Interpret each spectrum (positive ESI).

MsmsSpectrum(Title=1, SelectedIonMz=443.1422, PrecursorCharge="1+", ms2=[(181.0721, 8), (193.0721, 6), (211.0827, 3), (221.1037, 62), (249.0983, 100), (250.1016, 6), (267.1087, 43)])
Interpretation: Main product ions: 221.1037 C10H13N4O2+, 181.0721 C7H9N4O2+. C17H23N4O10+; most likely C17H22N4O10 as [M+H]+. No structure assigned. Likely class: Organooxygen compounds. Eluted at 95 s.
Structure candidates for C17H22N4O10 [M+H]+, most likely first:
Cn1cnc2c1c(=O)n(CCCC(=O)OC1OC(C(=O)O)C(O)C(O)C1O)c(=O)n2C (in silico), p=0.19
none of these, p=0.81

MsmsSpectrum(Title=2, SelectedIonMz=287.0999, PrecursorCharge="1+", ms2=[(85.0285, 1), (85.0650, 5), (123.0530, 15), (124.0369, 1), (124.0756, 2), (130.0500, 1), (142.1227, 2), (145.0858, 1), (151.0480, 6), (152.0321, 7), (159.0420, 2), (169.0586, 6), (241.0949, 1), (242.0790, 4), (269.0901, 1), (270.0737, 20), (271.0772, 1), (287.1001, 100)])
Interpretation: Peaks explained: 270.0737 C13H13NNaO4+, 123.0530 C4H8N2NaO+. Neutral formula C13H16N2O4 ([M+Na]+); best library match Phenylacetylglutamine, SMILES C(N)(=O)CCC(NC(=O)Cc1ccccc1)C(=O)O. Eluted at 103 s.

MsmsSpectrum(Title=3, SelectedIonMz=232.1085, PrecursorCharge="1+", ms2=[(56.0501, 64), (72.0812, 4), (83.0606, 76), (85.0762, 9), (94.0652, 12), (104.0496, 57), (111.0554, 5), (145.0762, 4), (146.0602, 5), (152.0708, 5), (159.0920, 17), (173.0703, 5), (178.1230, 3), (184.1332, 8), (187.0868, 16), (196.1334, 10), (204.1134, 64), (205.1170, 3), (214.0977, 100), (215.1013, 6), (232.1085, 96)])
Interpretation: The precursor loses H2O (water) to 214.0977, CO (carbon monoxide) to 204.1134. Level 2: 4-Formylaminoantipyrine | C12H13N3O2 | [M+H]+ | Cc1c(NC=O)c(=O)n(-c2ccccc2)n1C. Class: Organoheterocyclic compounds > Azoles. Eluted at 97 s.

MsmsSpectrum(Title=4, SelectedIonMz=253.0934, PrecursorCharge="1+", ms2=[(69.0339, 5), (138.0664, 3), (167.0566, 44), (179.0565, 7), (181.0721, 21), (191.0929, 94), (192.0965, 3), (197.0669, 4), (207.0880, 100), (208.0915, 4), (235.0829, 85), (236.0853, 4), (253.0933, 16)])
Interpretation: Assigned ions: 235.0829 C10H11N4O3+, 207.0880 C9H11N4O2+, 191.0929 C9H11N4O+, 181.0721 C7H9N4O2+, 179.0565 C7H7N4O2+, 167.0566 C6H7N4O2+. C10H13N4O4+; most likely C10H12N4O4 as [M+H]+. No structure assigned. Eluted at 103 s.
Structure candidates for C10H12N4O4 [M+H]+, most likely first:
4-(3-methyl-2,6-dioxo-7H-purin-1-yl)butanoic acid, Cn1c(=O)n(CCCC(=O)O)c(=O)c2[nH]cnc21, p=0.40
Cn1cnc2[nH]c(=O)n(CCCC(=O)O)c(=O)c21 (in silico), p=0.06
none of these, p=0.54

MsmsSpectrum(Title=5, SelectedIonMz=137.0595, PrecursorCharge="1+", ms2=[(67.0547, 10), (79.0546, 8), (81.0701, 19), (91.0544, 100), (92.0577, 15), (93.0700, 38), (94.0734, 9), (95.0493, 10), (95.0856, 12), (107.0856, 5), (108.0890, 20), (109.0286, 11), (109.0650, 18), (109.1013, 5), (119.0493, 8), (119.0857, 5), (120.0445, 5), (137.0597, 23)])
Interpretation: Peaks explained: 109.0650 C7H9O+, 93.0700 C7H9+, 91.0544 C7H7+, 81.0701 C6H9+. Composition C8H9O2+; not identified further. Eluted at 91 s.

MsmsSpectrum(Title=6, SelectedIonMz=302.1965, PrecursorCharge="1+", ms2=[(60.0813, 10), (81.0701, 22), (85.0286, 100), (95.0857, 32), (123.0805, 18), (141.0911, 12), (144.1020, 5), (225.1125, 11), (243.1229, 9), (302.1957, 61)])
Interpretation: Fragment formulas: 225.1125 C12H17O4+, 141.0911 C8H13O2+, 123.0805 C8H11O+, 95.0857 C7H11+, 85.0286 C4H5O2+, 81.0701 C6H9+. Lipid: CAR 8:1;O (C15H27NO5, [M+H]+). Only the carbons, unsaturation and extra oxygens of the chain are known. Eluted at 102 s.

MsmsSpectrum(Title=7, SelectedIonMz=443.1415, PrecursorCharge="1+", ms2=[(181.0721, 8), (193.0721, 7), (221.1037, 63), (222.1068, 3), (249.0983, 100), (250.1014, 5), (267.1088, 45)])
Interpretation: Assigned ions: 221.1037 C10H13N4O2+, 193.0721 C8H9N4O2+, 181.0721 C7H9N4O2+. C17H23N4O10+; most likely C17H22N4O10 as [M+H]+. No structure assigned. Likely class: Organooxygen compounds. Eluted at 105 s.
Structure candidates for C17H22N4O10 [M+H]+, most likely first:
Cn1cnc2c1c(=O)n(CCCC(=O)OC1OC(C(=O)O)C(O)C(O)C1O)c(=O)n2C (in silico), p=0.19
none of these, p=0.81

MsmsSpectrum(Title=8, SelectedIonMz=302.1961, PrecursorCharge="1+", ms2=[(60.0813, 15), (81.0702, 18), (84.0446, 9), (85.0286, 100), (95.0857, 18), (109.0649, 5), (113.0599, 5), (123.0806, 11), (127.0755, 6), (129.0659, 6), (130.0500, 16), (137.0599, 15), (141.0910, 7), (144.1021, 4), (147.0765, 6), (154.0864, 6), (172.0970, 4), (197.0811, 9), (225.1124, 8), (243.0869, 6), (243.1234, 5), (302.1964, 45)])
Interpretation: Peaks explained: 130.0500 C5H8NO3+, 95.0857 C7H11+, 85.0286 C4H5O2+, 81.0702 C6H9+. [M+H]+ of CAR 8:1;O, C15H27NO5 (rule-based lipid annotation). Eluted at 88 s.

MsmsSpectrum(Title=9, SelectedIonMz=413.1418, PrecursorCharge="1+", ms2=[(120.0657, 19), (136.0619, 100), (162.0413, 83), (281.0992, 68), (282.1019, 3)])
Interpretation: Diagnostic: 136.0619 protonated adenine. N6-Threonylcarbamoyladenosine, C15H20N6O8, [M+H]+, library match (level 2). SMILES CC(O)C(NC(=O)Nc1ncnc2c1ncn2C1OC(CO)C(O)C1O)C(=O)O. Compound class: Purine nucleosides. Eluted at 101 s.

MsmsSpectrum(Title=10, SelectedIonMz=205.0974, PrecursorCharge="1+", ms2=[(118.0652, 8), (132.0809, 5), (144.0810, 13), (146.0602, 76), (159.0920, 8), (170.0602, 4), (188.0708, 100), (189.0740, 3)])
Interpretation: The precursor loses H3N (ammonia) to 188.0708. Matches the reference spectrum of Tryptophan. Formula C11H12N2O2, ion [M+H]+, structure NC(Cc1c[nH]c2ccccc12)C(=O)O. Alternative with the same formula: O=C(O)CNCc1c[nH]c2ccccc12. Belongs to Indoles and derivatives. Eluted at 85 s.

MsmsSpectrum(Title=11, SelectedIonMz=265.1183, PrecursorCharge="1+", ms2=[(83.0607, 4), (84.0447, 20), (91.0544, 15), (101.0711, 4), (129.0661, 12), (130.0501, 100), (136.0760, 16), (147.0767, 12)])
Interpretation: Fragment formulas: 130.0501 C5H8NO3+, 84.0447 C4H6NO+. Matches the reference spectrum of Phenylacetylglutamine. Formula C13H16N2O4, ion [M+H]+, structure NC(=O)CCC(NC(=O)Cc1ccccc1)C(=O)O. (Carboxylic acids and derivatives). Eluted at 108 s.

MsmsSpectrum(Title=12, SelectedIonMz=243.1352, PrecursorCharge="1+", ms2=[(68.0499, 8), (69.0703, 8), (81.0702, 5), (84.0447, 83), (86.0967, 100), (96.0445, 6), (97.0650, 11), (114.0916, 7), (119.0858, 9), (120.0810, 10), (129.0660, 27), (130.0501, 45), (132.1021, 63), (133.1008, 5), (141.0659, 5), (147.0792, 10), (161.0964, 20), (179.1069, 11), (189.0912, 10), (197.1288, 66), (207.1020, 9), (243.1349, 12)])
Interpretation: Fragments: 197.1288 C10H17N2O2+, 132.1021 C6H14NO2+, 86.0967 C5H12N+, 84.0447 C4H6NO+. Composition C11H19N2O4+; not identified further. Eluted at 113 s.

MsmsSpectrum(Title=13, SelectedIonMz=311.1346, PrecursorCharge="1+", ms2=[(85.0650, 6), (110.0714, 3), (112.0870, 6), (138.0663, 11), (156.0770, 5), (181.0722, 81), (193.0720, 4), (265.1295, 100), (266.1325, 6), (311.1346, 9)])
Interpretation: Main product ions: 265.1295 C12H17N4O3+, 181.0722 C7H9N4O2+, 138.0663 C6H8N3O+, 85.0650 C5H9O+. C13H19N4O5+; most likely C13H18N4O5 as [M+H]+. No structure assigned. Likely class: Imidazopyrimidines. Eluted at 125 s.
Structure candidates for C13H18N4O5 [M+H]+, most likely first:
Cn1cnc2c1c(=O)n(CCCCC(O)C(=O)O)c(=O)n2C (in silico), p=0.21
none of these, p=0.79

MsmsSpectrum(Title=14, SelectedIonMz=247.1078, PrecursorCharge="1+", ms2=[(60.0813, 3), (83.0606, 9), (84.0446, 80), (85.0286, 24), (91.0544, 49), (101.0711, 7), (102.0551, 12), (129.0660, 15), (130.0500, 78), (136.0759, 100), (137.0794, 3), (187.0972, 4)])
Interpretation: Main product ions: 136.0759 C8H10NO+, 84.0446 C4H6NO+. Phenylacetylglutamine, NC(=O)CCC(NC(=O)Cc1ccccc1)C(=O)O; C13H16N2O4, [M+H-H2O]+. No standard was run. Likely class: Carboxylic acids and derivatives. Eluted at 95 s.
Structure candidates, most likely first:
Phenylacetylglutamine, NC(=O)CCC(NC(=O)Cc1ccccc1)C(=O)O as [M+H-H2O]+, p=0.90
Antineoplaston A10, O=C1CCC(NC(=O)Cc2ccccc2)C(=O)N1 as [M+H]+, p=0.07
none of these, p=0.03

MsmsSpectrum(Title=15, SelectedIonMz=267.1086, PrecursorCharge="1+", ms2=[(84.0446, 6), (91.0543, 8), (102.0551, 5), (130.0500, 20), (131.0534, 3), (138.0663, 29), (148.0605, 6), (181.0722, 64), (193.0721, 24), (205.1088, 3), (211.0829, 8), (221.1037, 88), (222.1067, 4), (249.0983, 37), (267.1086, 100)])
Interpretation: Fragments: 249.0983 C11H13N4O3+, 221.1037 C10H13N4O2+, 181.0722 C7H9N4O2+. Level 3: C11H14N4O4 | [M+H]+ | 1-(3-carboxypropyl)-3,7-dimethylxanthine or isomer | Cn1cnc2c1c(=O)n(CCCC(=O)O)c(=O)n2C. Belongs to Organoheterocyclic compounds / Imidazopyrimidines. Eluted at 126 s.

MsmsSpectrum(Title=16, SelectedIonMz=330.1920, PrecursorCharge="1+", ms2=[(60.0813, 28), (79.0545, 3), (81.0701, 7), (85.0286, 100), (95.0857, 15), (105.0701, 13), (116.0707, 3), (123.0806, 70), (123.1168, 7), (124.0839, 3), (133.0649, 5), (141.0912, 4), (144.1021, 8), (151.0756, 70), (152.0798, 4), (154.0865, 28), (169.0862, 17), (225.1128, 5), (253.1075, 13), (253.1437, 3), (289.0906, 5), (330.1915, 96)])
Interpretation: Fragment formulas: 169.0862 C9H13O3+, 154.0865 C8H12NO2+, 151.0756 C9H11O2+, 123.0806 C8H11O+, 85.0286 C4H5O2+, 60.0813 C3H10N+. Fragments are those of a acylcarnitine. Mass fits CAR 9:2;O2, C16H27NO6, as [M+H]+. The places of the oxygens and of any double bond are not determined. Eluted at 122 s.

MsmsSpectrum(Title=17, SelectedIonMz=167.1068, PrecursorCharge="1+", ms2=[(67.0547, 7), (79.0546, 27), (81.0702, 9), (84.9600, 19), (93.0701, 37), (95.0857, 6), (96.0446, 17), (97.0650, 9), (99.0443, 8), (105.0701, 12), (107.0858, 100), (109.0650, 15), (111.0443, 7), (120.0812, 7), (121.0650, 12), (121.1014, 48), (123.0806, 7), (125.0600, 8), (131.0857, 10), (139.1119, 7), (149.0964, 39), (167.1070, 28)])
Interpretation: Fragment formulas: 149.0964 C10H13O+, 121.1014 C9H13+, 107.0858 C8H11+, 93.0701 C7H9+. Composition C10H15O2+; not identified further. Eluted at 109 s.

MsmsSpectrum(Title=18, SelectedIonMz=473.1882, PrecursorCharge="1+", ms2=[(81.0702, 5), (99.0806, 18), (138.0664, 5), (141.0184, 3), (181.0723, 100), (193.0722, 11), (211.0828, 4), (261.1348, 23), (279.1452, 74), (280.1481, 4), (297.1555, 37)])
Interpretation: Main product ions: 193.0722 C8H9N4O2+, 181.0723 C7H9N4O2+, 99.0806 C6H11O+, 81.0702 C6H9+. C19H29N4O10+; most likely C19H28N4O10 as [M+H]+. No structure assigned. Likely class: Organooxygen compounds. Eluted at 116 s.
Structure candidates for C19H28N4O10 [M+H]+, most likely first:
CC(OC1OC(C(=O)O)C(O)C(O)C1O)C(O)CCCn1c(=O)c2c(ncn2C)n(C)c1=O (in silico), p=0.08
Cn1cnc2c1c(=O)n(CCCCC(O)COC1OC(C(=O)O)C(O)C(O)C1O)c(=O)n2C (in silico), p=0.03
none of these, p=0.89

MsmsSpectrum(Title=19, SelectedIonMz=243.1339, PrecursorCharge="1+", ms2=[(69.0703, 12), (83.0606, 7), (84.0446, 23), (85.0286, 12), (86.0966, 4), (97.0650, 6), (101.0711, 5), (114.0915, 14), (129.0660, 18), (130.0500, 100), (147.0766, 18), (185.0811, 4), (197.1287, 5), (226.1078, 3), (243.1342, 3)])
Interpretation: Assigned ions: 147.0766 C5H11N2O3+, 130.0500 C5H8NO3+, 129.0660 C5H9N2O2+, 84.0446 C4H6NO+. C11H19N2O4+; most likely C11H18N2O4 as [M+H]+. No structure assigned. Likely class: Carboxylic acids and derivatives. Eluted at 102 s.

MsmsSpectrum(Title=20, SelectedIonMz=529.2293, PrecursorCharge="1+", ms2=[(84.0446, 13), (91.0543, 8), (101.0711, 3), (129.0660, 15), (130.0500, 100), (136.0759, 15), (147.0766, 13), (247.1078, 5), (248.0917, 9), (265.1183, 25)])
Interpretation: Fragment formulas: 265.1183 C13H17N2O4+, 136.0759 C8H10NO+, 130.0500 C5H8NO3+, 129.0660 C5H9N2O2+. Composition C26H33N4O8+; not identified further. Eluted at 104 s.
Structure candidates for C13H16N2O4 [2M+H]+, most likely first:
Phenylacetylglutamine, NC(=O)CCC(NC(=O)Cc1ccccc1)C(=O)O, p=0.30
none of these, p=0.70

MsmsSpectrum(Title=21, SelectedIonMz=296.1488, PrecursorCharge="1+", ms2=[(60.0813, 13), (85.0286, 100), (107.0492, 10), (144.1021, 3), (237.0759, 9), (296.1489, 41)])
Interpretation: Fragment formulas: 237.0759 C12H13O5+, 107.0492 C7H7O+, 85.0286 C4H5O2+, 60.0813 C3H10N+. Composition C15H22NO5+; not identified further. Likely class: Fatty Acyls. Eluted at 94 s.
Structure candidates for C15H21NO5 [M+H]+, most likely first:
4-hydroxyphenylacetoylcarnitine, C[N+](C)(C)CC(CC(=O)[O-])OC(=O)Cc1ccc(O)cc1, p=0.28
C[N+](C)(C)CC(CC(=O)[O-])OC(=O)Cc1cccc(O)c1 (in silico), p=0.03
none of these, p=0.69

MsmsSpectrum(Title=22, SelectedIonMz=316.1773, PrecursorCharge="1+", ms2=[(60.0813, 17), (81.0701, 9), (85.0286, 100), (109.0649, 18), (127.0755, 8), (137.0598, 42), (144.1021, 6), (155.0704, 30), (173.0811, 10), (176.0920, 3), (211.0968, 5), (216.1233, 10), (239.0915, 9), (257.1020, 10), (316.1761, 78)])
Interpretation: Peaks explained: 155.0704 C8H11O3+, 137.0598 C8H9O2+, 109.0649 C7H9O+, 85.0286 C4H5O2+. Fragments are those of a acylcarnitine. Mass fits CAR 8:2;O2, C15H25NO6, as [M+H]+. Eluted at 101 s.

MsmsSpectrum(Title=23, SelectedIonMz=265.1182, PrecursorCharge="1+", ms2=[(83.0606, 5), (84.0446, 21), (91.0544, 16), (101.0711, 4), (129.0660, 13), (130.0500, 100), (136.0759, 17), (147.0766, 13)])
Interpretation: The precursor loses C5H7NO3 (pyroglutamic acid) to 136.0759. Characteristic ions: 91.0544 benzyl/tropylium. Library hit: Phenylacetylglutamine; C13H16N2O4; [M+H]+; NC(=O)CCC(NC(=O)Cc1ccccc1)C(=O)O. Eluted at 97 s.

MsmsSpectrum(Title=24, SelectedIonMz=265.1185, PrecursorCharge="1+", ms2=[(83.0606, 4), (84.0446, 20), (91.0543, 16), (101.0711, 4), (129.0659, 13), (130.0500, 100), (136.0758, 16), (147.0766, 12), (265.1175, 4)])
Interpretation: Neutral losses: C5H7NO3 (pyroglutamic acid) to 136.0758. Diagnostic: 91.0543 benzyl/tropylium. [M+H]+, C13H16N2O4, NC(=O)CCC(NC(=O)Cc1ccccc1)C(=O)O, Phenylacetylglutamine [level 2]. Eluted at 87 s.

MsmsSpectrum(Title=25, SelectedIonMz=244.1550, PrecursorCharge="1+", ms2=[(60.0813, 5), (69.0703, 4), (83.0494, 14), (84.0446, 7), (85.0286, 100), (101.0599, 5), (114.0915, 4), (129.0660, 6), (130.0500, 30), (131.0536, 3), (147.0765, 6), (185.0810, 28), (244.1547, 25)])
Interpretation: Main product ions: 185.0810 C9H13O4+, 130.0500 C5H8NO3+, 85.0286 C4H5O2+, 83.0494 C5H7O+. Lipid: CAR 5:1 (C12H21NO4, [M+H]+). Eluted at 100 s.

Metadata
Organism or sample type: Homo sapiens
Instrument: Q Exactive
Study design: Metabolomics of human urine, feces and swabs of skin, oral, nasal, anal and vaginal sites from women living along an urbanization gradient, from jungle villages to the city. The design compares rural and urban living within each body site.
Material: urine
Method: C18 positive ESI, Q Exactive
Clinical group: healthy
Extract: methanol
Project: Amerindians UrbanizationGradient
